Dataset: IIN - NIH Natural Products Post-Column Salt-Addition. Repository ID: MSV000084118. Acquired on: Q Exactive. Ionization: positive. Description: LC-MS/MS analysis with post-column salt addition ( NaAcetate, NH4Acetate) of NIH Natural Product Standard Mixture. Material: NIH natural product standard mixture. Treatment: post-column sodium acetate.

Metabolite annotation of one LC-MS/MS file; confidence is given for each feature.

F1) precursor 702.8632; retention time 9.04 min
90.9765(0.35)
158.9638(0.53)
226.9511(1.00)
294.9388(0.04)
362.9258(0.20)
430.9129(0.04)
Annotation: No annotation.

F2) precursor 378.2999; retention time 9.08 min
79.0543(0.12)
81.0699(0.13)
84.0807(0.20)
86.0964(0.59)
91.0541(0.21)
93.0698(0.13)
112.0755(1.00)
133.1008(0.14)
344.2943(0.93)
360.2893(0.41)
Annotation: The ion is C23H40NO3+. Likely class: Piperidines. Estimated probability 1.00.
Peak formulas, by exact mass: 79.0543: C6H7+; 81.0699: C6H9+; 84.0807: C5H10N+; 86.0964: C5H12N+; 91.0541: C7H7+; 93.0698: C7H9+; 112.0755: C6H10NO+; 133.1008: C10H13+; 360.2893: C23H38NO2+ (H2O lost)

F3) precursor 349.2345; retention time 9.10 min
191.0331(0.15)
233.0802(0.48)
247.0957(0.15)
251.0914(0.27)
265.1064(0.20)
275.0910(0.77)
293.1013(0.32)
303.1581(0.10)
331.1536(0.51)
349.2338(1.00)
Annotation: Not annotated.
